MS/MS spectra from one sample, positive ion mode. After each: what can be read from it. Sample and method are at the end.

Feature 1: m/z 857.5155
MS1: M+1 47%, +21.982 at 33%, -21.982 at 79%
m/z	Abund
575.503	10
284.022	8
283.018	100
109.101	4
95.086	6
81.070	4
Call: C43H79NaO13P+; most likely C43H79O13P as [M+Na]+. No structure assigned. Class: Glycerophospholipids. Estimated probability 0.94. RT = 961 s Collision energy 30.

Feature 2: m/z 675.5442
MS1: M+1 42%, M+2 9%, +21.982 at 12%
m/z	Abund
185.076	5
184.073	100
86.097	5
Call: Level 3: SM 32:1;O2 | C37H75N2O6P | [M+H]+. RT = 980 s Collision energy 30.

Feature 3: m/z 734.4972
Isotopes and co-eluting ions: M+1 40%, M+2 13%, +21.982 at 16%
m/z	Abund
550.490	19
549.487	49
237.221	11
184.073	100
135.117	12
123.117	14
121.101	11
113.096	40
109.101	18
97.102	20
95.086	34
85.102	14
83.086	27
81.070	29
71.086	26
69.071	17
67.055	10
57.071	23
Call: Assigned ions: 549.487 C35H65O4+, 113.096 C7H13O+, 95.086 C7H11+. Fragments are those of a phosphatidylserine. Mass fits PS 32:1, C38H72NO10P, as [M+H]+. Sum composition; the individual chains are not resolved. RT = 969 s Collision energy 30.

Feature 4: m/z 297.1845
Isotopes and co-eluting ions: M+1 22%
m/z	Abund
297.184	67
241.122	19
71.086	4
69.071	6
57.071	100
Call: C20H25O2+; most likely C20H24O2 as [M+H]+. No structure assigned. Estimated probability 0.91. RT = 983 s Collision energy 30.

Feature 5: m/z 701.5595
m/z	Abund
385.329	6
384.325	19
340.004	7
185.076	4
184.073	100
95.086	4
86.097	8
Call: C39H78N2O6P+; most likely C39H77N2O6P as [M+H]+. No structure assigned. Class: Sphingolipids. Estimated probability 0.93. RT = 959 s Collision energy 30.

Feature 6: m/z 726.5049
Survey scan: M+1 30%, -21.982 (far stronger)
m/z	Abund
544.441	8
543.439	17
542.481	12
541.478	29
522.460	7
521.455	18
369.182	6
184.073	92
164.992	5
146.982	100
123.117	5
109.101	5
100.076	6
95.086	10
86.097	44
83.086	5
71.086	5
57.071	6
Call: Assigned ions: 521.455 C31H62NaO4+, 146.982 C2H5NaO4P+, 86.097 C5H12N+. Ion formula C38H74NNaO8P+; adduct and structure open. Class: Glycerophospholipids. Estimated probability 0.93. RT = 987 s Collision energy 30.

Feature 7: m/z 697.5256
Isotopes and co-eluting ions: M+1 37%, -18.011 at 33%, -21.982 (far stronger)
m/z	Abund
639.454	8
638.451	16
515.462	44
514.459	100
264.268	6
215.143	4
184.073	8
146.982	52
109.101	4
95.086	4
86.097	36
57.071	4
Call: Fragments: 514.459 C32H61NNaO2+, 264.268 C18H34N+, 146.982 C2H5NaO4P+, 109.101 C8H13+, 86.097 C5H12N+, 57.071 C4H9+. [M+Na]+ of SM 32:1;O2, C37H75N2O6P. Estimated probability 0.96. RT = 957 s Collision energy 30.

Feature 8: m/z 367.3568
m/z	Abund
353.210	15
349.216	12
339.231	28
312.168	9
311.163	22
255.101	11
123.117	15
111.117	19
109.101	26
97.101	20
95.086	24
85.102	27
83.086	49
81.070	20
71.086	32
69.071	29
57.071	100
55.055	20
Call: C24H47O2+; most likely C24H46O2 as [M+H]+. No structure assigned. Estimated probability 0.92. RT = 986 s Collision energy 30.

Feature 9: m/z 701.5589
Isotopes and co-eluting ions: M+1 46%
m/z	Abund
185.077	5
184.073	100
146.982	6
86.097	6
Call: [M+H]+ of SM 34:2;O2, C39H77N2O6P. Estimated probability 0.98. RT = 992 s Collision energy 30.

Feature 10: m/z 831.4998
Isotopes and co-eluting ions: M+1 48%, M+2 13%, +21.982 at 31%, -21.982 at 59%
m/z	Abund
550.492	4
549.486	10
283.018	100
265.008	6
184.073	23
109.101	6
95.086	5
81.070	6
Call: C41H77NaO13P+; most likely C41H77O13P as [M+Na]+. No structure assigned. Class: Glycerophospholipids. Estimated probability 0.94. RT = 962 s Collision energy 30.

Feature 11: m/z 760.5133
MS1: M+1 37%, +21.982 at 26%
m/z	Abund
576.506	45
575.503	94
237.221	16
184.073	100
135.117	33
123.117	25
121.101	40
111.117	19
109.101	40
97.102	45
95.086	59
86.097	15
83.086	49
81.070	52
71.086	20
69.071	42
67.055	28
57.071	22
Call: C40H75NO10P+; most likely C40H74NO10P as [M+H]+. No structure assigned. Class: Glycerophospholipids. Estimated probability 0.95. RT = 993 s Collision energy 30.

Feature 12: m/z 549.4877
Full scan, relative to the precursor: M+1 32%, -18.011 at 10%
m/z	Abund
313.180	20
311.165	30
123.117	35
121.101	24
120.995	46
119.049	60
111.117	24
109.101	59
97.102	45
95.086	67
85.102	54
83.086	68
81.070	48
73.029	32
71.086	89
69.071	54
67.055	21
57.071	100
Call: C35H65O4+; most likely C35H66O5 as [M+H-H2O]+. No structure assigned. Class: Glycerolipids. Estimated probability 0.93. RT = 976 s Collision energy 30.

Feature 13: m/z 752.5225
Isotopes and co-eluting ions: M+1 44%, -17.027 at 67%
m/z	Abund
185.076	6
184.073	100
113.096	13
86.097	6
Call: Level 3: PC 34:5 | C42H74NO8P | [M+H]+. Only the total of carbons and double bonds is known. RT = 975 s Collision energy 30.

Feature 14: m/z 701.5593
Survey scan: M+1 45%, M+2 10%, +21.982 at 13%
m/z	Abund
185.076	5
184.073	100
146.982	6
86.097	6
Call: C39H78N2O6P+; most likely C39H77N2O6P as [M+H]+. No structure assigned. Class: Sphingolipids. Estimated probability 0.99. RT = 981 s Collision energy 30.

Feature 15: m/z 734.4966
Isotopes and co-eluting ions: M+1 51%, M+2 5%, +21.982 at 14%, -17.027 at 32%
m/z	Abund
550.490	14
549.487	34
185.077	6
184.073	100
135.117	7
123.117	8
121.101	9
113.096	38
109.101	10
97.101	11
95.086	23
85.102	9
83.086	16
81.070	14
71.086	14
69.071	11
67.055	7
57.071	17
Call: [M+H]+ of PS 32:1, C38H72NO10P (rule-based lipid annotation). Only the total of carbons and double bonds is known. RT = 992 s Collision energy 30.

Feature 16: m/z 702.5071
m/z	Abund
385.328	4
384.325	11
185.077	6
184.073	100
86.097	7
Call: Fragments: 184.073 C5H15NO4P+, 86.097 C5H12N+. C38H73NO8P+; most likely C38H72NO8P as [M+H]+. No structure assigned. Class: Glycerophospholipids. Estimated probability 0.98. RT = 965 s Collision energy 30.

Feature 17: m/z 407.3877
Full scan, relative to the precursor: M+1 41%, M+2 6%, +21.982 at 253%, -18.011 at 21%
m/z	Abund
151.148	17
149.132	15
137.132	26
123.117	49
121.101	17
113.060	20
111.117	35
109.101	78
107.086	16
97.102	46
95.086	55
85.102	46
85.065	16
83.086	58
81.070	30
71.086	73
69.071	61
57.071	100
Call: Peaks explained: 109.101 C8H13+, 57.071 C4H9+. Ion formula C27H51O2+; adduct and structure open. Estimated probability 0.96. RT = 982 s Collision energy 30.

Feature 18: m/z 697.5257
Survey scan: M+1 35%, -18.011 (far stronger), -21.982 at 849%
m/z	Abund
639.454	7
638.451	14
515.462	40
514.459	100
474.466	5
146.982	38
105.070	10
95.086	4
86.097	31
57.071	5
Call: Assigned ions: 514.459 C32H61NNaO2+, 146.982 C2H5NaO4P+, 105.070 C8H9+, 86.097 C5H12N+. [M+Na]+ of SM 32:1;O2, C37H75N2O6P. Estimated probability 0.96. RT = 980 s Collision energy 30.

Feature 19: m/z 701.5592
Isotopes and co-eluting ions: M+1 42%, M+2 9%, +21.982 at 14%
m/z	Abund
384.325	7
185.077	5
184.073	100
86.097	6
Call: Peaks explained: 184.073 C5H15NO4P+, 86.097 C5H12N+. C39H78N2O6P+; most likely C39H77N2O6P as [M+H]+. No structure assigned. Class: Sphingolipids. Estimated probability 0.98. RT = 970 s Collision energy 30.

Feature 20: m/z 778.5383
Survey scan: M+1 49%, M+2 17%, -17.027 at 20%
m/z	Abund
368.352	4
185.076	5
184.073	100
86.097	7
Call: Level 3: PC 36:6 | C44H76NO8P | [M+H]+. RT = 989 s Collision energy 30.

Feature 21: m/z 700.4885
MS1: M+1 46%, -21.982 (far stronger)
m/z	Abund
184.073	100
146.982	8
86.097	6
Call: C38H71NO8P+; most likely C38H70NO8P as [M+H]+. No structure assigned. Class: Glycerophospholipids. Estimated probability 0.99. RT = 983 s Collision energy 30.

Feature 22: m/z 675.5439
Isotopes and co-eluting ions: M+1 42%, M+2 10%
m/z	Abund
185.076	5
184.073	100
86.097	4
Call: Fragments are those of a sphingomyelin. Mass fits SM 32:1;O2, C37H75N2O6P, as [M+H]+. RT = 968 s Collision energy 30.

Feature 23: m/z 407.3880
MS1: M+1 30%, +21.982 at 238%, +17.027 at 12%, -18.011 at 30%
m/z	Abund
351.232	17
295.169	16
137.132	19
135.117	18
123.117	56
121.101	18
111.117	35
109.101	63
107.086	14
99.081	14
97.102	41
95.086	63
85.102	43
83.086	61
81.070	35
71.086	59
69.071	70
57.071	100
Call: Ion formula C27H51O2+; adduct and structure open. Estimated probability 0.96. RT = 967 s Collision energy 30.

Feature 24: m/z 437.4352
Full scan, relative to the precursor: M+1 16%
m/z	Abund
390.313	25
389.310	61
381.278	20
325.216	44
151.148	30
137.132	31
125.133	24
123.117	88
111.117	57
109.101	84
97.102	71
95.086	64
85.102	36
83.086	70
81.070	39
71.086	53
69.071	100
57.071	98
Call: Fragment formulas: 109.101 C8H13+, 97.102 C7H13+, 95.086 C7H11+, 83.086 C6H11+, 69.071 C5H9+, 57.071 C4H9+. Ion formula C29H57O2+; adduct and structure open. Estimated probability 0.98. RT = 953 s Collision energy 30.

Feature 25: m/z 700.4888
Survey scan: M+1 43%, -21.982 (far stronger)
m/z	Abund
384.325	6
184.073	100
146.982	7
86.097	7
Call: C38H71NO8P+; most likely C38H70NO8P as [M+H]+. No structure assigned. Class: Glycerophospholipids. Estimated probability 0.98. RT = 972 s Collision energy 30.

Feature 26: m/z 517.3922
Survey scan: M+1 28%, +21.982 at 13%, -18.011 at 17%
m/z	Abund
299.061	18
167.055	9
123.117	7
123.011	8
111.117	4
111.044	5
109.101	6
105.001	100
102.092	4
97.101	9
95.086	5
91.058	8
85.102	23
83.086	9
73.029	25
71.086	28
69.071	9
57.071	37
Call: Main product ions: 105.001 C3H5O2S+, 73.029 C3H5O2+, 71.086 C5H11+, 57.071 C4H9+. C29H57O5S+; most likely C29H56O5S as [M+H]+. No structure assigned. Class: Carboxylic acids and derivatives. Estimated probability 0.92. RT = 972 s Collision energy 30.

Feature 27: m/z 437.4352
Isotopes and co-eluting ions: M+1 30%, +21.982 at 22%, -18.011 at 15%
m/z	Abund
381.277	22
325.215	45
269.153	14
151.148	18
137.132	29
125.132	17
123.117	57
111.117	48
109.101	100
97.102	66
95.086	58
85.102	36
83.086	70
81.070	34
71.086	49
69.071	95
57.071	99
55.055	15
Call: Peaks explained: 109.101 C8H13+, 97.102 C7H13+, 95.086 C7H11+, 83.086 C6H11+, 69.071 C5H9+, 57.071 C4H9+. Ion formula C29H57O2+; adduct and structure open. Estimated probability 0.98. RT = 966 s Collision energy 30.

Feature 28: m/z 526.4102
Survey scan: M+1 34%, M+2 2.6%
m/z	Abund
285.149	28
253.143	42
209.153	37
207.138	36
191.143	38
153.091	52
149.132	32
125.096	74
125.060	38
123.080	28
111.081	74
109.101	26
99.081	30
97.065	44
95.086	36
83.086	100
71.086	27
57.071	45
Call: Assigned ions: 153.091 C9H13O2+, 125.096 C8H13O+, 111.081 C7H11O+, 97.065 C6H9O+, 83.086 C6H11+, 57.071 C4H9+. Best ion formula, uncertain: C30H56NO6+. Estimated probability 0.84. RT = 946 s Collision energy 30.

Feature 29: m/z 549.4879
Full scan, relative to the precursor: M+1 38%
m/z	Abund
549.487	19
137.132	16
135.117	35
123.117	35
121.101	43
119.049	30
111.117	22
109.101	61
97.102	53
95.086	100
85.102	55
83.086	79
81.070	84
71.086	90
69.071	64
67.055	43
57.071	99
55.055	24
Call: C35H65O4+; most likely C35H66O5 as [M+H-H2O]+. No structure assigned. Class: Glycerolipids. Estimated probability 0.96. RT = 964 s Collision energy 30.

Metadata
Source: Cricetulus griseus
Acquired on: Thermo Q Exactive Orbitrap
Sample metadata: material: Golgi membrane from CHO cells; extract: acidified chloroform/methanol (1:2); Golgi membrane sample; chromatography: Reversed phase; ACQUITY BEH C8 column (2.1 × 100 mm, 1.7 µm)
Dataset: Analysis of short chain phosphatidylcholine (PC) on the Golgi membrane
